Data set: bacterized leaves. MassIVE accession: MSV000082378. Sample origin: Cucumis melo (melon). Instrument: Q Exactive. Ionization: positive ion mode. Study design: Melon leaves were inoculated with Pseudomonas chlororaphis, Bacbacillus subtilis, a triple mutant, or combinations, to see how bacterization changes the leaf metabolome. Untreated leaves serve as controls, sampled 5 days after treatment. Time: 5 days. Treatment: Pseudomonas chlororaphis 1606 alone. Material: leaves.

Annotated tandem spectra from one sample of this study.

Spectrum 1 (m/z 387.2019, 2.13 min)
85.029   17 C4H5O2+
97.028   6 C5H5O2+
115.076   5 C6H11O2+
137.096   6 C9H13O+
147.117   11 C11H15+
149.096   8 C10H13O+
151.112   7 C10H15O+
165.127   8 C11H17O+
175.039   8 C10H7O3+
189.128   7 C13H17O+
207.065   19 C11H11O4+
207.138   8 C13H19O2+
225.149   100 C13H21O3+
387.201   9 C19H31O8+ precursor
What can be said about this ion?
C19H31O8+; most likely C19H30O8 as [M+H]+. No structure assigned. Confidence 0.98.
Chance of each structure for C19H30O8 [M+H]+: CC1=CC(=O)CC(C)(C)C1=CC(O)C(C)OC1OC(CO)C(O)C(O)C1O 10%; not listed 90%

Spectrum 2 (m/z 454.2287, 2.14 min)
79.055   2
120.066   17
184.133   5
256.154   6 C13H22NO4+
274.165   20 C13H24NO5+
292.175   100 C13H26NO6+
What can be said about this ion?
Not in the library, but it fragments like a known compound (COc1ccc(NCC(O)C(O)C(OC2OC(CO)C(O)C(O)C2O)C(O)CO)cc1) offset by +4.0313 = +H4. (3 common, 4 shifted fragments) So [M+H]+ of C19H35NO11. The link is tentative.

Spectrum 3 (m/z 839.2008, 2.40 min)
106.857   4
127.153   4
149.997   4
175.040   6 C10H7O3+
177.124   4 C10H18NaO+
257.960   4
321.038   19 C16H10NaO6+
323.272   4
435.069   9 C21H16NaO9+
453.079   44 C21H18NaO10+
471.084   12 C12H23O19+
620.411   5
839.198   100 C38H40NaO20+ precursor
Which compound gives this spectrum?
C38H40NaO20+; most likely C38H40O20 as [M+Na]+. No structure assigned. Likely class: Flavonoids. Confidence 0.95.
Chance of each structure for C38H40O20 [M+Na]+: COc1cc(C=CC(=O)OCC2OC(OC3C(c4c(O)cc5oc(-c6ccc(O)c(O)c6)cc(=O)c5c4O)OC(CO)C(O)C3O)C(O)C(O)C2O)cc(OC)c1O (in silico) 14%; 7-O-(6-sinapoylglucosyl)isoorientin, COc1cc(C=CC(=O)OCC2OC(Oc3cc4oc(-c5ccc(O)c(O)c5)cc(=O)c4c(O)c3C3OC(CO)C(O)C(O)C3O)C(O)C(O)C2O)cc(OC)c1O 13%; not listed 73%

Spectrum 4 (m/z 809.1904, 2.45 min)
122.905   4
145.029   7 C9H5O2+
155.150   4
159.915   4
177.054   17 C10H9O3+
265.201   5
321.039   5
351.048   5 C17H12NaO7+
453.079   26 C21H18NaO10+
471.086   7
809.190   100 C37H38NaO19+ precursor
Annotation?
C37H38NaO19+; most likely C37H38O19 as [M+Na]+. No structure assigned. Confidence 0.95.
Chance of each structure for C37H38O19 [M+Na]+: COc1cc(C=CC(=O)OCC2OC(OC3C(c4c(O)cc5oc(-c6ccc(O)c(O)c6)cc(=O)c5c4O)OC(CO)C(O)C3O)C(O)C(O)C2O)ccc1O 10%; not listed 90%

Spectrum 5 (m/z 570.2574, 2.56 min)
121.064   7 C8H9O+
125.060   3
151.039   100 C8H7O3+
169.050   19 C8H9O4+
193.122   13 C12H17O2+
205.122   3
207.065   3
223.134   4
295.082   8 C14H15O7+
313.091   13 C14H17O8+
What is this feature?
C27H40NO12+; most likely C27H36O12 as [M+NH4]+. No structure assigned. Likely class: Tannins. Confidence 0.96.
Chance of each structure for C27H36O12 [M+NH4]+: COc1cc(C(=O)OCC2OC(OC(C)C=CC3(O)C4(C)COC3(C)CC(=O)C4)C(O)C(O)C2O)ccc1O (in silico) 20%; not listed 80%

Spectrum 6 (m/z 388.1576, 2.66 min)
85.029   100 C4H5O2+
87.008   19 C3H3O3+
97.029   17 C5H5O2+
105.018   87 C3H5O4+
109.028   17 C6H5O2+
127.039   100 C6H7O3+
133.101   18 C10H13+
145.050   43 C6H9O4+
159.029   19 C6H7O5+
191.143   32 C13H19O+
231.050   40 C9H11O7+
281.774   9
298.943   9
313.302   9
Best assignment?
The ion is C15H27NNaO9+. This ion alone may not settle the call. Confidence 0.92.

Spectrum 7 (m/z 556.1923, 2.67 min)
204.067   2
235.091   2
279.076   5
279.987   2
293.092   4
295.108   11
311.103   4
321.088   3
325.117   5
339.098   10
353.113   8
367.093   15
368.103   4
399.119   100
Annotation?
Unassigned.

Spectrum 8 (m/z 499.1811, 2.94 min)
85.029   9 C4H5O2+
105.070   29 C8H9+
121.064   25 C8H9O+
133.065   22 C9H9O+
145.064   9 C10H9O+
145.101   40 C11H13+
159.081   13 C11H11O+
159.117   15 C12H15+
173.096   100 C12H13O+
187.112   43 C13H15O+
197.096   18 C14H13O+
205.122   14 C13H17O2+
215.107   61 C14H15O2+
233.117   26 C14H17O3+
Best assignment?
Tentative composition C23H31O12+. Confidence 0.81.

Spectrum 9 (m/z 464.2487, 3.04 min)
79.055   9 C6H7+
85.029   38 C4H5O2+
91.054   10 C7H7+
93.070   67 C7H9+
97.028   35 C5H5O2+
107.086   100 C8H11+
115.039   26 C5H7O3+
121.101   11 C9H13+
127.039   16 C6H7O3+
133.049   19 C5H9O4+
135.117   70 C10H15+
136.076   20
145.050   17 C6H9O4+
204.066   8 C11H10NO3+
What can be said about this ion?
The ion is C21H38NO10+. Likely class: Prenol lipids. Confidence 1.00.

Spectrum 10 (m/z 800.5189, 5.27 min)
79.054   4 C6H7+
81.070   4 C6H9+
86.097   62 C5H12N+
93.070   6 C7H9+
95.085   15 C7H11+
121.101   12 C9H13+
146.982   94 C2H5NaO4P+
184.074   100
347.261   5
463.225   5 C25H36O6P+
595.473   6 C39H63O4+
617.455   91
741.447   25 C41H67NaO8P+
800.517   15 C44H76NNaO8P+ precursor
Which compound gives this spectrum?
The ion is C44H76NNaO8P+. Likely class: Glycerophospholipids. Confidence 0.97.

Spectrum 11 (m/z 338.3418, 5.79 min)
81.070   43 C6H9+
83.086   49 C6H11+
95.086   47 C7H11+
97.101   59 C7H13+
100.075   12 C5H10NO+
109.101   32 C8H13+
111.080   18 C7H11O+
114.091   22 C6H12NO+
121.101   42 C9H13+
135.117   30 C10H15+
149.133   27 C11H17+
303.305   38 C22H39+
321.314   37 C22H41O+
338.341   100 C22H44NO+ precursor
What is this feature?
The ion is C22H44NO+. Confidence 1.00.

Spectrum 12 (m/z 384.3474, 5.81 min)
81.070   8 C6H9+
83.086   32 C6H11+
95.086   10 C7H11+
97.101   31 C7H13+
109.102   8 C8H13+
111.080   8 C7H11O+
111.117   13 C8H15+
114.091   10 C6H12NO+
121.101   8 C9H13+
135.117   7 C10H15+
137.133   9 C10H17+
303.304   21 C22H39+
321.316   34 C22H41O+
338.342   100 C22H44NO+
Best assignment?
C23H46NO3+; most likely C23H45NO3 as [M+H]+. No structure assigned. Confidence 0.94.
Chance of each structure for C23H45NO3 [M+H]+: 23-amino-23-oxotricosanoic acid, NC(=O)CCCCCCCCCCCCCCCCCCCCCC(=O)O 14%; not listed 86%

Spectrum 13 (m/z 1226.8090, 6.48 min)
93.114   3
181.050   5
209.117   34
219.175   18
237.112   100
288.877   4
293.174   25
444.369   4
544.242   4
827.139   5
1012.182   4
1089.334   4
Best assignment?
Not annotated.

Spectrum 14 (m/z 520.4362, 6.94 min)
111.885   3
149.060   17 C9H9O2+
177.055   100 C10H9O3+
195.066   6 C10H11O4+
233.117   11 C14H17O3+
352.876   3
Best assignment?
C32H58NO4+; most likely C32H54O4 as [M+NH4]+. No structure assigned. Confidence 0.97.
